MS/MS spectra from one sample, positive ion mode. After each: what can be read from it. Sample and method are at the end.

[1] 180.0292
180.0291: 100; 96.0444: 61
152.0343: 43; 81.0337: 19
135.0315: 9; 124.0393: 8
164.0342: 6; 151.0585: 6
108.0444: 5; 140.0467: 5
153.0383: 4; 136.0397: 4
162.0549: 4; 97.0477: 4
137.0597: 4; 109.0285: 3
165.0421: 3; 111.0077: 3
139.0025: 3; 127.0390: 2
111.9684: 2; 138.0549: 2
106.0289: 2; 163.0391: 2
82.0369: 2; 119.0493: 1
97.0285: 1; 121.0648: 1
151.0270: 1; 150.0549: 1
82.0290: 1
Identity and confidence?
The ion is C8H6NO4+. May be an in-source fragment. Confidence 0.99. tR 0.6 min.
Assigned peaks: 180.0291: precursor | 152.0343: C7H6NO3+ (CO lost) | 136.0397: C7H6NO2+ (CO2 lost) | 135.0315: C7H5NO2+• | 124.0393: C6H6NO2+ (C2O2 lost) | 111.0077: C5H3O3+ (C3H3NO lost) | 109.0285: C6H5O2+ (C2HNO2 lost) | 108.0444: C6H6NO+ (C2O3 lost) | 96.0444: C5H6NO+ (C3O3 lost) | 81.0337: C5H5O+ (C3HNO3 lost)

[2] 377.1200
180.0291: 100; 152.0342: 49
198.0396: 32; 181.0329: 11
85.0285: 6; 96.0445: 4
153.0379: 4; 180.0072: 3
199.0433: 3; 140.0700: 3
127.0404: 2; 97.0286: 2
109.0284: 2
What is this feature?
Level 3: related to the [M+NH4]+ ion of HMBOA + O-Hex, COc1ccc2c(c1)OC(OC1OC(CO)C(O)C(O)C1O)C(=O)N2, with +O -CH2 (+1.9793 Da). So [M+NH4]+ of C14H17NO10. The link is tentative. tR 0.8 min.
Assigned peaks: 198.0396: C8H8NO5+ | 180.0291: C8H6NO4+ | 152.0342: C7H6NO3+ | 97.0286: C5H5O2+ | 85.0285: C4H5O2+

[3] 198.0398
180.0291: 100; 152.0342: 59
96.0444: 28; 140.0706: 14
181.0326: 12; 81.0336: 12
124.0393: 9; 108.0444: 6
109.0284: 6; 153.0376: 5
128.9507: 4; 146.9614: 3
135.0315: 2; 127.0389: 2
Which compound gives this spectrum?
The ion is C8H8NO5+. Confidence 1.00. tR 0.9 min.
Assigned peaks: 180.0291: C8H6NO4+ (H2O lost) | 152.0342: C7H6NO3+ (CH2O2 lost) | 124.0393: C6H6NO2+ (C2H2O3 lost) | 109.0284: C6H5O2+ (C2H3NO3 lost) | 108.0444: C6H6NO+ (C2H2O4 lost) | 96.0444: C5H6NO+ | 81.0336: C5H5O+

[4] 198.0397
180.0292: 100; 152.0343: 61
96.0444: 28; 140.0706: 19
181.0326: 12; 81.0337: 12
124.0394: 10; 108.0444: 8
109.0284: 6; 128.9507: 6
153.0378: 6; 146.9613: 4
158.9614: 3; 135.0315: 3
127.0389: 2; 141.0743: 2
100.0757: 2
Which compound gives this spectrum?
The ion is C8H8NO5+. Confidence 1.00. tR 0.8 min.
Assigned peaks: 180.0292: C8H6NO4+ (H2O lost) | 152.0343: C7H6NO3+ (CH2O2 lost) | 124.0394: C6H6NO2+ (C2H2O3 lost) | 109.0284: C6H5O2+ (C2H3NO3 lost) | 108.0444: C6H6NO+ (C2H2O4 lost) | 96.0444: C5H6NO+ | 81.0337: C5H5O+

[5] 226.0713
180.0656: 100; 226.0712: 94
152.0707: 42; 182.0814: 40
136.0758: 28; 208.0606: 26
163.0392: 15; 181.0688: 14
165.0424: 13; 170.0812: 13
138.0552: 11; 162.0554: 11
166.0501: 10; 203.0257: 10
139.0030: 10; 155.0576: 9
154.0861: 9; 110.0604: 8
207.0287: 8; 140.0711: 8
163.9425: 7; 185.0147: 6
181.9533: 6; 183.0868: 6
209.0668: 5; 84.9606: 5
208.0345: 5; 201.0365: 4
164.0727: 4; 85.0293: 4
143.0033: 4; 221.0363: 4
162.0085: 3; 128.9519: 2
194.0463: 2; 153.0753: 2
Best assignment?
C10H12NO5+; most likely C10H11NO5 as [M+H]+. No structure assigned. Confidence 0.90. tR 0.9 min.
Assigned peaks: 226.0712: precursor | 208.0606: C10H10NO4+ (H2O lost) | 182.0814: C9H12NO3+ (CO2 lost) | 180.0656: C9H10NO3+ (CH2O2 lost) | 170.0812: C8H12NO3+ (C2O2 lost) | 166.0501: C8H8NO3+ (C2H4O2 lost) | 165.0424: C8H7NO3+• | 163.0392: C9H7O3+ (CH5NO2 lost) | 162.0554: C9H8NO2+ (CH2O2 + H2O lost) | 154.0861: C8H12NO2+ (C2O3 lost) | 152.0707: C8H10NO2+ (C2H2O3 lost) | 140.0711: C7H10NO2+ (C3H2O3 lost) | 138.0552: C7H8NO2+ (C3H4O3 lost) | 136.0758: C8H10NO+ (C2H2O4 lost) | 110.0604: C6H8NO+

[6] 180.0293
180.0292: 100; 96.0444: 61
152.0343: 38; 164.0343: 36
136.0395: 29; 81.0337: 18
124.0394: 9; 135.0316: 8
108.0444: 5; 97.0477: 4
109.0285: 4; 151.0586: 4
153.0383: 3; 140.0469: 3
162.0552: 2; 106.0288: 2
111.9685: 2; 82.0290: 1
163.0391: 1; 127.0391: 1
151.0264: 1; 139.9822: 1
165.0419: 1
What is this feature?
The ion is C8H6NO4+. Confidence 0.98. tR 0.8 min.
Assigned peaks: 180.0292: precursor | 152.0343: C7H6NO3+ (CO lost) | 136.0395: C7H6NO2+ (CO2 lost) | 135.0316: C7H5NO2+• | 124.0394: C6H6NO2+ (C2O2 lost) | 109.0285: C6H5O2+ (C2HNO2 lost) | 108.0444: C6H6NO+ (C2O3 lost) | 96.0444: C5H6NO+ (C3O3 lost) | 81.0337: C5H5O+ (C3HNO3 lost)
Possible structures (probability): 7-hydroxy-4H-1,4-benzoxazine-2,3-dione, O=c1[nH]c2ccc(O)cc2oc1=O as [M+H]+: 9% | TRIBOA, O=C1C(O)Oc2cc(O)ccc2N1O as [M+H-H2O]+: 6% | none of these: 85%

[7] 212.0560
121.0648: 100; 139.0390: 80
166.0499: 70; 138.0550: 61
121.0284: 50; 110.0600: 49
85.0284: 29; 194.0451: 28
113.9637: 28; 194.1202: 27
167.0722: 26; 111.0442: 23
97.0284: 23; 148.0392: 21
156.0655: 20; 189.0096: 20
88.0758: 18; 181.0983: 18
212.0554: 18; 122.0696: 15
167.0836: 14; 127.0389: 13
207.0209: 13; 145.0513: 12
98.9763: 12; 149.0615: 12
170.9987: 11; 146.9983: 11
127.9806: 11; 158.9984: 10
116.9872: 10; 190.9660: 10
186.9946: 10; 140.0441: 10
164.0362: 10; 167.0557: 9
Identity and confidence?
C9H10NO5+; most likely C9H9NO5 as [M+H]+. No structure assigned. Confidence 0.90. tR 0.5 min.
Assigned peaks: 212.0554: precursor | 194.0451: C9H8NO4+ (H2O lost) | 166.0499: C8H8NO3+ (CH2O2 lost) | 156.0655: C7H10NO3+ (C2O2 lost) | 148.0392: C8H6NO2+ (CH2O2 + H2O lost) | 139.0390: C7H7O3+ (C2H3NO2 lost) | 138.0550: C7H8NO2+ (C2H2O3 lost) | 127.0389: C6H7O3+ (C3H3NO2 lost) | 121.0648: C8H9O+ (CHNO4 lost) | 121.0284: C7H5O2+ (C2H5NO3 lost) | 111.0442: C6H7O2+ | 110.0600: C6H8NO+ | 97.0284: C5H5O2+ | 85.0284: C4H5O2+

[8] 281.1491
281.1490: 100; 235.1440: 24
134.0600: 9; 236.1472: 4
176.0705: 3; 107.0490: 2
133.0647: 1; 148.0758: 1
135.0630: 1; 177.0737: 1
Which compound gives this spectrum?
Tentative composition C14H21N2O4+. Class: Carboxylic acids and derivatives. Confidence 0.90. tR 0.7 min.
Assigned peaks: 281.1490: precursor | 235.1440: C13H19N2O2+ (CH2O2 lost) | 176.0705: C10H10NO2+ | 148.0758: C9H10NO+ | 134.0600: C8H8NO+ | 133.0647: C9H9O+ | 107.0490: C7H7O+

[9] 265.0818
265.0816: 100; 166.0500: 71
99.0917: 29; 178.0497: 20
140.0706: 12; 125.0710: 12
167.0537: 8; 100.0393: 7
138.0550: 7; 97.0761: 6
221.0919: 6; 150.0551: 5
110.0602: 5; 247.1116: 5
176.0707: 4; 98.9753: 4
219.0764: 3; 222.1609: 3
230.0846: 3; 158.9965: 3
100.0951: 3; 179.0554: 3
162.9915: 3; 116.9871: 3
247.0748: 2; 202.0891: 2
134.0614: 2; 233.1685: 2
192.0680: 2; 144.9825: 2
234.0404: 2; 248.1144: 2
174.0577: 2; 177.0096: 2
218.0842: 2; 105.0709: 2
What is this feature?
C12H13N2O5+; most likely C12H12N2O5 as [M+H]+. No structure assigned. Confidence 0.74. tR 1.0 min.
Assigned peaks: 265.0816: precursor | 221.0919: C11H13N2O3+ (CO2 lost) | 219.0764: C11H11N2O3+ (CH2O2 lost) | 178.0497: C9H8NO3+ (C3H5NO2 lost) | 176.0707: C10H10NO2+ (C2H3NO3 lost) | 166.0500: C8H8NO3+ (C4H5NO2 lost) | 150.0551: C8H8NO2+ | 140.0706: C7H10NO2+ | 138.0550: C7H8NO2+ | 125.0710: C6H9N2O+ | 110.0602: C6H8NO+ | 100.0393: C4H6NO2+ | 97.0761: C5H9N2+

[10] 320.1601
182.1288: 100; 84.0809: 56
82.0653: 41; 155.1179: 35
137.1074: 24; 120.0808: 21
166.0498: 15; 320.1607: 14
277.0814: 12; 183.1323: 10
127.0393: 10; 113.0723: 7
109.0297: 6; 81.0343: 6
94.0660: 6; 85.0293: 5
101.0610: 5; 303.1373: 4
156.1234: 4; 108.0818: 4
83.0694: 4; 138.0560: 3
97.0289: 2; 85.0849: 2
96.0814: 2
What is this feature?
Precursor ion composition C16H22N3O4+; no structure assigned. tR 1.0 min.
Assigned peaks: 320.1607: precursor | 182.1288: C9H16N3O+ | 166.0498: C8H8NO3+ | 155.1179: C8H15N2O+ | 137.1074: C8H13N2+ | 127.0393: C6H7O3+ | 120.0808: C8H10N+ | 94.0660: C6H8N+ | 85.0293: C4H5O2+ | 84.0809: C5H10N+ | 82.0653: C5H8N+ | 81.0343: C5H5O+

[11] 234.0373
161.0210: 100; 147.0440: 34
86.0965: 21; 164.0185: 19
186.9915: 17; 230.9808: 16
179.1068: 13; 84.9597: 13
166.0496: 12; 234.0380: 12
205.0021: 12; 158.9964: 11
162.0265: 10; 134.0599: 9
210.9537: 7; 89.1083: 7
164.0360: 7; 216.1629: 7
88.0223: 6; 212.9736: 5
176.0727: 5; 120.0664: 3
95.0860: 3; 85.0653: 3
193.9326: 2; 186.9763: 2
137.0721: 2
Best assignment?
C9H9NNaO5+; most likely C9H9NO5 as [M+Na]+. No structure assigned. Another ion of the same compound would help confirm this. Confidence 0.91. tR 0.7 min.
Assigned peaks: 234.0380: precursor | 166.0496: C8H8NO3+ (CHNaO2 lost) | 161.0210: C7H6NaO3+ (C2H3NO2 lost) | 147.0440: C9H7O2+ (H2NNaO3 lost)

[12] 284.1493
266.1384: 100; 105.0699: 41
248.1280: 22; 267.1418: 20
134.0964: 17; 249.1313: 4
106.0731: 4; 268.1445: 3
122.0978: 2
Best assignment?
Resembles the [M+H]+ spectrum of a known compound (OCC(O)C(O)C(O)C(CO)NCCc1ccccc1, m/z 286.1649); the precursor differs by -H2. Ion C14H22NO5+, neutral C14H21NO5. Probably two fewer hydrogens (one more ring or double bond); the site is not known. The scaffold is a hypothesis. tR 0.8 min.
Assigned peaks: 266.1384: C14H20NO4+ (H2O lost) | 248.1280: C14H18NO3+ (2 H2O lost) | 134.0964: C9H12N+ | 105.0699: C8H9+

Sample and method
Source: Zea mays
Instrument: Q-Exactive
Study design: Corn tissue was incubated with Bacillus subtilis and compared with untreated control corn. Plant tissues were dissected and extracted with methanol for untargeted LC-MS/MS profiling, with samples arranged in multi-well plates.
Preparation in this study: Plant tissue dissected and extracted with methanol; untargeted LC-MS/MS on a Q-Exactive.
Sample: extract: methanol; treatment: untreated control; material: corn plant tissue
Study: Corn-Bacillus Interaction V
Tags: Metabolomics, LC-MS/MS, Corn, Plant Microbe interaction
